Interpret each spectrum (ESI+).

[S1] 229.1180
strong (>30%): 229.1189 [C10H17N2O4+ (precursor)]
medium (5-30%): 70.0655 [C4H8N+] 72.0810 [C4H10N+] 84.0445 [C4H6NO+] 84.0809 [C5H10N+] 86.0966 [C5H12N+] 100.0757 [C5H10NO+] 101.0598 [C5H9O2+] 183.1125 [C9H15N2O2+ (CH2O2 lost)] 211.1077 [C10H15N2O3+ (H2O lost)]
Annotation: Likely formula C10H16N2O4 ([M+H]+, ion C10H17N2O4+). Class: Carboxylic acids and derivatives. (p = 0.84). RT 0.5 min.

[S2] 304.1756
strong (>30%): 304.1758 [C14H26NO6+ (precursor)]
medium (5-30%): 84.0809 [C5H10N+] 86.0966 [C5H12N+] 101.0598 [C5H9O2+] 112.0760 [C6H10NO+] 128.0707 [C6H10NO2+] 143.1179 244.1542 [C12H22NO4+ (C2H4O2 lost)] 268.1542 [C14H22NO4+ (2 H2O lost)] 286.1640 [C14H24NO5+ (H2O lost)]
Annotation: Composition C14H26NO6+; not identified further. (p = 0.99). RT 0.5 min.

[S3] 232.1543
strong (>30%): 142.0862 [C7H12NO2+ (C4H10O2 lost)] 160.0968 [C7H14NO3+ (C4H8O lost)] 232.1541 [C11H22NO4+ (precursor)]
medium (5-30%): 86.0965 [C5H12N+] 100.1121 [C6H14N+] 101.0598 [C5H9O2+] 168.1020 [C9H14NO2+ (C2H8O2 lost)] 176.0921 [C7H14NO4+ (C4H8 lost)] 186.1122 [C9H16NO3+ (C2H6O lost)] 214.1437 [C11H20NO3+ (H2O lost)]
Annotation: Composition C11H22NO4+; not identified further. (p = 0.99). RT 0.5 min.

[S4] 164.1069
strong (>30%): 147.0804 [C10H11O+ (NH3 lost)] 164.1067 [C10H14NO+ (precursor)]
medium (5-30%): 91.0543 [C7H7+ (C3H7NO lost)] 119.0491 [C8H7O+ (C2H7N lost)] 119.0855 [C9H11+ (CH3NO lost)] 121.0648 [C8H9O+ (C2H5N lost)] 123.0440 148.0841
weak (<5%): 95.0490 [C6H7O+ (C4H7N lost)] 147.0442
Annotation: Composition C10H14NO+; not identified further. (p = 0.99). RT 0.5 min.

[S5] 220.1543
strong (>30%): 202.1437 [C10H20NO3+ (H2O lost)]
medium (5-30%): 100.1134 146.0812 [C6H12NO3+ (C4H10O lost)] 203.1471 220.1540 [C10H22NO4+ (precursor)]
weak (<5%): 88.1135 130.1228 132.0656 175.0866 184.1331 [C10H18NO2+ (2 H2O lost)]
Annotation: Likely formula C10H21NO4 ([M+H]+, ion C10H22NO4+). (p = 0.98). RT 0.5 min.

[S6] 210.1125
strong (>30%): 101.0598 [C5H9O2+] 110.0601 [C6H8NO+] 210.1125 [C11H16NO3+ (precursor)]
medium (5-30%): 55.0547 [C4H7+] 83.0492 [C5H7O+] 87.0442 [C4H7O2+] 121.0651 [C8H9O+ (C3H7NO2 lost)] 152.0709 [C8H10NO2+ (C3H6O lost)] 187.9165 205.9272
Annotation: Composition C11H16NO3+; not identified further. (p = 0.99). RT 0.5 min.

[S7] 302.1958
strong (>30%): 202.1074 [C9H16NO4+] 302.1960 [C15H28NO5+ (precursor)]
medium (5-30%): 70.0653 [C4H8N+] 84.0810 [C5H10N+] 101.0597 [C5H9O2+] 128.0703 [C6H10NO2+] 138.0910 [C8H12NO+] 145.0495 [C6H9O4+] 162.0763 [C6H12NO4+] 274.1217
Annotation: Likely formula C15H27NO5 ([M+H]+, ion C15H28NO5+). (p = 0.71). RT 0.5 min.

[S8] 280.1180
strong (>30%): 120.0809 [C8H10N+] 128.0706 [C6H10NO2+] 234.1124 [C13H16NO3+ (CH2O2 lost)] 262.1076 [C14H16NO4+ (H2O lost)] 280.1196 [C14H18NO5+ (precursor)]
medium (5-30%): 91.0543 [C7H7+] 100.0758 [C5H10NO+] 130.0652 [C9H8N+] 131.0578 132.0808 [C9H10N+]
Annotation: Composition C14H18NO5+; not identified further. (p = 0.99). RT 0.5 min.

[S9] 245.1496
strong (>30%): 100.0757 [C5H10NO+] 245.1497 [C11H21N2O4+ (precursor)]
medium (5-30%): 55.0547 [C4H7+] 101.0598 [C5H9O2+] 118.0863 [C5H12NO2+] 200.1279 [C10H18NO3+ (CH3NO lost)] 228.1235 [C11H18NO4+ (NH3 lost)]
weak (<5%): 86.0965 [C5H12N+] 145.0969 [C6H13N2O2+] 182.1174 [C10H16NO2+ (CH5NO2 lost)]
Annotation: Composition C11H21N2O4+; not identified further. Class: Carboxylic acids and derivatives. (p = 1.00). RT 0.5 min.

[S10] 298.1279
strong (>30%): 120.0808 [C8H10N+] 132.0807 [C9H10N+] 234.1125 [C13H16NO3+ (CH2O2 + H2O lost)] 262.1077 [C14H16NO4+ (2 H2O lost)] 280.1181 [C14H18NO5+ (H2O lost)]
medium (5-30%): 101.0598 [C5H9O2+] 130.0865 [C6H12NO2+] 131.0579 216.1012 [C13H14NO2+ (CH6O4 lost)] 298.1305 [C14H20NO6+ (precursor)]
Annotation: Likely formula C14H19NO6 ([M+H]+, ion C14H20NO6+). Class: Carboxylic acids and derivatives. (p = 0.94). RT 0.5 min.
Structure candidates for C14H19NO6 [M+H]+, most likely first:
- O=C(O)C(Cc1ccccc1)NCC1(O)OCC(O)C1O, p=0.24
- O=C(O)C(Cc1ccccc1)NCC(=O)C(O)C(O)CO, p=0.19
- not listed, p=0.57

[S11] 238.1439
strong (>30%): 138.0913 [C8H12NO+] 238.1439 [C13H20NO3+ (precursor)]
medium (5-30%): 55.0547 [C4H7+] 83.0492 [C5H7O+] 84.0809 [C5H10N+] 101.0598 [C5H9O2+] 120.0809 [C8H10N+] 138.0549 [C7H8NO2+] 179.0696 [C10H11O3+ (C3H9N lost)] 194.1179 [C11H16NO2+ (C2H4O lost)]
Annotation: Composition C13H20NO3+; not identified further. (p = 0.98). RT 0.5 min.
Structure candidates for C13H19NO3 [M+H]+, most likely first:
- 7-Angelylretronecine, CC=C(C)C(=O)OC1CCN2CC=C(CO)C12, p=0.07
- CC=C(C)C(=O)OCC1=CCC2CCC(O)N12, p=0.04
- not listed, p=0.89

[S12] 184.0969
strong (>30%): 101.0599 [C5H9O2+ (C4H5NO lost)] 102.0914 [C5H12NO+ (C4H2O2 lost)] 138.0914 [C8H12NO+ (CH2O2 lost)] 166.0863 [C9H12NO2+ (H2O lost)] 178.9697 184.0958 [C9H14NO3+ (precursor)]
medium (5-30%): 84.0445 [C4H6NO+] 86.0965 [C5H12N+ (C4H2O3 lost)] 124.0760 [C7H10NO+ (C2H4O2 lost)] 166.0502
Annotation: Composition C9H14NO3+; not identified further. (p = 1.00). RT 0.5 min.

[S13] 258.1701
strong (>30%): 258.1706 [C13H24NO4+ (precursor)]
medium (5-30%): 70.0655 [C4H8N+] 100.0758 [C5H10NO+] 101.0602 [C5H9O2+] 112.0757 [C6H10NO+] 128.1069 [C7H14NO+] 156.1021 [C8H14NO2+] 174.1132 [C8H16NO3+ (C5H8O lost)] 214.1438 [C11H20NO3+ (C2H4O lost)] 240.1593 [C13H22NO3+ (H2O lost)]
Annotation: Composition C13H24NO4+; not identified further. (p = 0.93). RT 0.5 min.

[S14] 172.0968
strong (>30%): 72.0447 [C3H6NO+] 86.0966 [C5H12N+ (C3H2O3 lost)] 101.0598 [C5H9O2+ (C3H5NO lost)] 126.0914 [C7H12NO+ (CH2O2 lost)] 154.0863 [C8H12NO2+ (H2O lost)] 154.9417 172.0968 [C8H14NO3+ (precursor)]
medium (5-30%): 55.0547 [C4H7+] 100.0757 [C5H10NO+ (C3H4O2 lost)] 144.1022 [C7H14NO2+ (CO lost)]
Annotation: Likely formula C8H13NO3 ([M+H]+, ion C8H14NO3+). (p = 0.91). RT 0.5 min.

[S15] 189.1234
strong (>30%): 86.0966 [C5H12N+] 132.1020 [C6H14NO2+ (C2H3NO lost)] 143.1179 [C7H15N2O+ (CH2O2 lost)]
medium (5-30%): 75.0556 [C2H7N2O+] 86.0604 [C4H8NO+] 100.0755 [C5H10NO+ (C3H7NO2 lost)] 109.1012 144.1018 [C7H14NO2+ (CH3NO lost)] 148.1333 172.1334
Annotation: Likely formula C8H16N2O3 ([M+H]+, ion C8H17N2O3+). Class: Carboxylic acids and derivatives. (p = 0.95). RT 0.5 min.
Structure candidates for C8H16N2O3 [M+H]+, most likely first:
- Gly-Ile, CCC(C)C(NC(=O)CN)C(=O)O, p=0.17
- Gly-Leu, CC(C)CC(NC(=O)CN)C(=O)O, p=0.09
- not listed, p=0.74

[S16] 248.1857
strong (>30%): 118.0862 [C5H12NO2+] 248.1857 [C12H26NO4+ (precursor)]
medium (5-30%): 95.0854 [C7H11+] 100.0757 [C5H10NO+] 101.0597 [C5H9O2+] 170.1178 [C9H16NO2+ (C3H10O2 lost)] 174.1128 [C8H16NO3+ (C4H10O lost)] 188.1283 [C9H18NO3+ (C3H8O lost)] 230.1748 [C12H24NO3+ (H2O lost)] 231.0767
Annotation: Composition C12H26NO4+; not identified further. (p = 0.95). RT 0.5 min.

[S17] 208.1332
strong (>30%): 108.0808 [C7H10N+] 208.1331 [C12H18NO2+ (precursor)]
medium (5-30%): 55.0548 [C4H7+] 83.0494 [C5H7O+] 101.0598 [C5H9O2+] 122.0960 [C8H12N+ (C4H6O2 lost)] 149.0597 [C9H9O2+ (C3H9N lost)] 162.0549
weak (<5%): 59.0495 [C3H7O+] 87.0443 [C4H7O2+]
Annotation: Composition C12H18NO2+; not identified further. (p = 1.00). RT 0.6 min.

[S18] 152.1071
strong (>30%): 91.0543 [C7H7+ (C2H7NO lost)] 117.0699 [C9H9+ (H2O + NH3 lost)]
medium (5-30%): 110.0351 124.0758 [C7H10NO+ (C2H4 lost)] 152.1070 [C9H14NO+ (precursor)]
weak (<5%): 92.0576 96.0444 105.0701 [C8H9+ (CH5NO lost)]
Annotation: Composition C9H14NO+; not identified further. Class: Benzene and substituted derivatives. (p = 1.00). RT 0.6 min.

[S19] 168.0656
strong (>30%): 69.0702 [C5H9+ (C3HNO3 lost)] 112.0757 [C6H10NO+ (C2O2 lost)] 140.0706 [C7H10NO2+ (CO lost)] 168.0656 [C8H10NO3+ (precursor)]
medium (5-30%): 70.0655 [C4H8N+ (C4H2O3 lost)] 95.0492 [C6H7O+ (C2H3NO2 lost)] 97.0647 [C6H9O+ (C2HNO2 lost)] 121.0840 122.0602 [C7H8NO+ (CH2O2 lost)] 150.0913
Annotation: Composition C8H10NO3+; not identified further. (p = 0.99). RT 0.6 min.

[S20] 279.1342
strong (>30%): 116.0707 [C5H10NO2+] 136.0758 [C8H10NO+] 279.1343 [C14H19N2O4+ (precursor)]
medium (5-30%): 70.0655 [C4H8N+] 128.0708 132.0807 [C9H10N+] 215.1394 234.1127 [C13H16NO3+ (CH3NO lost)] 261.1244 262.1069 [C14H16NO4+ (NH3 lost)]
Annotation: Formula C14H18N2O4, ion [M+H]+. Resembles tyrosyl-proline (NC(Cc1ccc(O)cc1)C(=O)N1CCCC1C(=O)O) but not peak for peak; possibly an isomer. RT 0.6 min.

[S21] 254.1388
strong (>30%): 105.0699 [C8H9+] 236.1283 [C13H18NO3+ (H2O lost)] 254.1368 [C13H20NO4+ (precursor)]
medium (5-30%): 70.0655 [C4H8N+] 101.0596 [C5H9O2+] 134.0966 [C9H12N+] 136.0756 [C8H10NO+] 153.1027 236.0912 237.1299
Annotation: Likely formula C13H19NO4 ([M+H]+, ion C13H20NO4+). Class: Benzene and substituted derivatives. (p = 0.93). RT 0.7 min.

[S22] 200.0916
strong (>30%): 137.0600 [C8H9O2+ (CH5NO2 lost)] 165.0547 [C9H9O3+ (H2O + NH3 lost)] 182.0808 [C9H12NO3+ (H2O lost)] 183.0655 [C9H11O4+ (NH3 lost)] 200.0910 [C9H14NO4+ (precursor)]
medium (5-30%): 109.0650 [C7H9O+ (C2H5NO3 lost)] 123.0446 [C7H7O2+ (C2H7NO2 lost)] 140.1068 154.0863 [C8H12NO2+ (CH2O2 lost)] 176.9783
Annotation: Composition C9H14NO4+; not identified further. (p = 1.00). RT 0.7 min.

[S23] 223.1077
strong (>30%): 120.0808 [C8H10N+] 166.0864 [C9H12NO2+ (C2H3NO lost)]
medium (5-30%): 55.0548 [C4H7+] 83.0495 101.0597 [C5H9O2+] 119.0487 [C8H7O+] 122.0963 [C8H12N+] 124.0761 177.1021 [C10H13N2O+ (CH2O2 lost)] 223.1114
Annotation: C11H14N2O3, [M+H]+: Glycyl-L-phenylalanine or an isomer (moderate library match). NCC(=O)NC(Cc1ccccc1)C(=O)O. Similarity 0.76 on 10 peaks. RT 0.8 min.

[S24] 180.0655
strong (>30%): 94.0651 [C6H8N+ (C3H2O3 lost)] 180.0652 [C9H10NO3+ (precursor)]
medium (5-30%): 121.1009 136.0756 [C8H10NO+ (CO2 lost)] 138.0548 [C7H8NO2+ (C2H2O lost)] 162.0551 [C9H8NO2+ (H2O lost)]
weak (<5%): 95.0855 133.0650 161.1319 174.9849
Annotation: Formula C9H9NO3, ion [M+H]+. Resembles 4-Acetamidobenzoic acid (CC(=O)Nc1ccc(C(=O)O)cc1) but not peak for peak; possibly an isomer. Compound class: Benzene and substituted derivatives. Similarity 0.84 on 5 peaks. RT 2.0 min.

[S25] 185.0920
strong (>30%): 114.0548 [C5H8NO2+ (C3H5NO lost)] 139.0865 [C7H11N2O+ (CH2O2 lost)] 185.0921 [C8H13N2O3+ (precursor)]
medium (5-30%): 68.0498 [C4H6N+] 70.0654 [C4H8N+] 72.0447 [C3H6NO+] 101.0595 [C5H9O2+ (C3H4N2O lost)] 116.0707 [C5H10NO2+ (C3H3NO lost)] 138.0913
weak (<5%): 101.9450
Annotation: Likely formula C8H12N2O3 ([M+H]+, ion C8H13N2O3+). Class: Carboxylic acids and derivatives. (p = 0.72). RT 2.0 min.
Structure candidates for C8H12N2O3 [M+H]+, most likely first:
- 1-(2-iminopropanoyl)pyrrolidine-2-carboxylic acid, CC(=N)C(=O)N1CCCC1C(=O)O (in silico), p=0.19
- not listed, p=0.81

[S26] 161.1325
strong (>30%): 105.0699 [C8H9+ (C4H8 lost)] 119.0856 [C9H11+ (C3H6 lost)] 161.1325 [C12H17+ (precursor)]
medium (5-30%): 81.0701 [C6H9+ (C6H8 lost)] 91.0542 [C7H7+ (C5H10 lost)] 93.0701 [C7H9+ (C5H8 lost)] 120.0445 133.1012 [C10H13+ (C2H4 lost)]
weak (<5%): 69.0700 [C5H9+ (C7H8 lost)] 72.0810
Annotation: Composition C12H17+; not identified further. (p = 0.99). RT 2.0 min.

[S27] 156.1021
strong (>30%): 139.0754 [C8H11O2+ (NH3 lost)]
medium (5-30%): 67.0546 [C5H7+ (C3H7NO2 lost)] 93.0699 [C7H9+ (CH5NO2 lost)] 95.0856 [C7H11+ (CH3NO2 lost)] 111.0805 [C7H11O+ (CH3NO lost)] 156.1019 [C8H14NO2+ (precursor)]
weak (<5%): 140.0786
Annotation: Composition C8H14NO2+; not identified further. (p = 0.99). RT 2.0 min.

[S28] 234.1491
strong (>30%): 134.0964 [C9H12N+] 234.1491 [C14H20NO2+ (precursor)]
medium (5-30%): 55.0548 [C4H7+] 83.0493 [C5H7O+] 101.0598 [C5H9O2+] 193.9296 211.9402
weak (<5%): 100.0057 171.1190
Annotation: Composition C14H20NO2+; not identified further. (p = 1.00). RT 2.1 min.
Structure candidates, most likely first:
- O=C(O)CCCC[n+]1ccc2c(c1)CCCC2 as [M]+ (in silico), p=0.08
- 4-(3,4-dihydro-1H-isoquinolin-2-yl)pentanoic acid, CC(CCC(=O)O)N1CCc2ccccc2C1 as [M+H]+, p=0.03
- O=C(O)CCCC[n+]1cccc2c1CCCC2 as [M]+ (in silico), p=0.03
- not listed, p=0.86

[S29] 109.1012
strong (>30%): 67.0546 [C5H7+ (C3H6 lost)] 67.9353 81.0701 [C6H9+ (C2H4 lost)] 87.0042 109.1013 [C8H13+ (precursor)]
medium (5-30%): 55.0547 [C4H7+ (C4H6 lost)] 72.9374 79.0545 [C6H7+ (C2H6 lost)] 90.9478 105.0034
Annotation: Composition C8H13+; not identified further. (p = 1.00). RT 2.1 min.

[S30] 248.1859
strong (>30%): 74.0603 [C3H8NO+] 195.1383 [C12H19O2+ (2 H2O + NH3 lost)] 212.1648 [C12H22NO2+ (2 H2O lost)] 230.1755 [C12H24NO3+ (H2O lost)] 248.1858 [C12H26NO4+ (precursor)]
medium (5-30%): 81.0700 [C6H9+] 93.0698 [C7H9+] 182.1543 [C11H20NO+ (CH6O3 lost)] 194.1538 [C12H20NO+ (3 H2O lost)] 213.1484 [C12H21O3+ (H2O + NH3 lost)]
Annotation: Likely formula C12H25NO4 ([M+H]+, ion C12H26NO4+). (p = 0.95). RT 2.1 min.

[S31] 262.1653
strong (>30%): 184.1333 [C10H18NO2+ (C2H6O3 lost)] 262.1649 [C12H24NO5+ (precursor)]
medium (5-30%): 88.0396 [C3H6NO2+] 116.0706 [C5H10NO2+] 120.0809 [C8H10N+] 166.1225 [C10H16NO+ (C2H8O4 lost)] 182.1540 [C11H20NO+ (CH4O4 lost)] 202.1433 [C10H20NO3+ (C2H4O2 lost)] 226.1441 [C12H20NO3+ (2 H2O lost)] 244.1541 [C12H22NO4+ (H2O lost)]
Annotation: Composition C12H24NO5+; not identified further. (p = 1.00). RT 2.1 min.

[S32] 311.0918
strong (>30%): 123.0440 [C7H7O2+] 201.0545 [C12H9O3+] 293.0809 [C18H13O4+ (H2O lost)] 311.0909 [C18H15O5+ (precursor)]
medium (5-30%): 145.0645 [C10H9O+] 223.0758 [C15H11O2+ (C3H4O3 lost)] 247.0764 [C17H11O2+ (CH2O2 + H2O lost)] 251.0700 [C16H11O3+ (C2H4O2 lost)] 265.0843 275.0699 [C18H11O3+ (2 H2O lost)]
Annotation: Composition C18H15O5+; not identified further. (p = 1.00). RT 2.1 min.

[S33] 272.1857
strong (>30%): 58.0656 [C3H8N+] 272.1871 [C14H26NO4+ (precursor)]
medium (5-30%): 81.0701 [C6H9+] 84.0812 [C5H10N+] 123.1171 [C9H15+] 140.1437 [C9H18N+]
weak (<5%): 52.9776 109.9231 128.0513 236.0552
Annotation: Likely formula C14H25NO4 ([M+H]+, ion C14H26NO4+). Class: Fatty Acyls. (p = 0.97). RT 2.1 min.
Structure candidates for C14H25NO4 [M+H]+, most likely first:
- COC(=O)CCC(=O)OC1CC(C)(C)NC(C)(C)C1, p=0.25
- CC1(C)CC(OC(=O)CCCC(=O)O)CC(C)(C)N1, p=0.23
- CC(CC(=O)OC1CC(C)(C)NC(C)(C)C1)C(=O)O, p=0.04
- not listed, p=0.48

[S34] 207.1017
strong (>30%): 105.0699 [C8H9+] 147.0806 [C10H11O+ (C2H4O2 lost)] 207.1011 [C12H15O3+ (precursor)]
medium (5-30%): 95.0493 [C6H7O+] 119.0857 [C9H11+ (C3H4O3 lost)] 149.0591 [C9H9O2+ (C3H6O lost)] 161.0598 [C10H9O2+ (C2H6O lost)] 161.0958 [C11H13O+ (CH2O2 lost)] 161.1322 189.0910 [C12H13O2+ (H2O lost)]
Annotation: Composition C12H15O3+; not identified further. (p = 1.00). RT 2.2 min.

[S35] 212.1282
strong (>30%): 112.0757 [C6H10NO+] 194.1175 [C11H16NO2+ (H2O lost)] 212.1281 [C11H18NO3+ (precursor)]
medium (5-30%): 55.0547 [C4H7+] 100.0756 [C5H10NO+] 101.0599 [C5H9O2+] 166.1228 [C10H16NO+ (CH2O2 lost)] 188.9249 193.9296
weak (<5%): 95.0490 [C6H7O+]
Annotation: Composition C11H18NO3+; not identified further. (p = 1.00). RT 2.2 min.

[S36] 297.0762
strong (>30%): 235.0761 [C16H11O2+ (CH2O3 lost)] 253.0856 [C16H13O3+ (CO2 lost)] 279.0652 [C17H11O4+ (H2O lost)]
medium (5-30%): 109.0286 [C6H5O2+] 143.0488 [C10H7O+] 144.0569 [C10H8O+•] 207.0805 [C15H11O+ (C2H2O4 lost)] 251.0696 [C16H11O3+ (CH2O2 lost)] 279.1714 297.0761 [C17H13O5+ (precursor)]
Annotation: Likely formula C17H12O5 ([M+H]+, ion C17H13O5+). (p = 0.97). RT 2.3 min.

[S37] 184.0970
strong (>30%): 124.0757 [C7H10NO+ (C2H4O2 lost)] 138.0913 [C8H12NO+ (CH2O2 lost)] 166.0863 [C9H12NO2+ (H2O lost)] 184.0969 [C9H14NO3+ (precursor)]
medium (5-30%): 96.0810 [C6H10N+ (C3H4O3 lost)] 110.0602 [C6H8NO+ (C3H6O2 lost)]
weak (<5%): 56.9653 122.0965 [C8H12N+ (CH2O3 lost)] 125.0961 178.9695
Annotation: Likely formula C9H13NO3 ([M+H]+, ion C9H14NO3+). (p = 0.90). RT 2.4 min.
Structure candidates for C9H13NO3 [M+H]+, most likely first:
- CC1(C)OC(=O)C2C(=O)NCCC21, p=0.07
- O=C(O)CC12CCCN1C(=O)CC2 (in silico), p=0.04
- not listed, p=0.89

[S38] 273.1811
strong (>30%): 273.1810 [C13H25N2O4+ (precursor)]
medium (5-30%): 210.1489 [C12H20NO2+ (CH5NO2 lost)] 219.1493 [C13H19N2O+ (3 H2O lost)] 237.1600 [C13H21N2O2+ (2 H2O lost)] 255.1704 [C13H23N2O3+ (H2O lost)]
weak (<5%): 182.1539 [C11H20NO+ (C2H5NO3 lost)] 184.1333 [C10H18NO2+ (C3H7NO2 lost)] 192.1382 [C12H18NO+ (CH7NO3 lost)] 193.1217 [C12H17O2+ (CH8N2O2 lost)] 211.1308
Annotation: Likely formula C13H24N2O4 ([M+H]+, ion C13H25N2O4+). (p = 0.88). RT 2.4 min.

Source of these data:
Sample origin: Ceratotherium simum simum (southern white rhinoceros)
Mass spectrometer: Q Exactive
Study design: Fecal extracts from rhinoceroses were profiled by untargeted LC-MS/MS. Samples come from two sites (a US zoo and a population) and span several collection dates, with blanks, QC and standards included.
This injection: health: healthy; material: feces; latitude and longitude as deposited: 32.88 N, 117.23 W; extract: methanol-water (1:1); method: C18 reverse phase, positive ESI, Q Exactive; setting: zoo; sex: female
Project: SD Zoo - Rhino fecal samples 2019
Tags: Rhino, fecal
Accession: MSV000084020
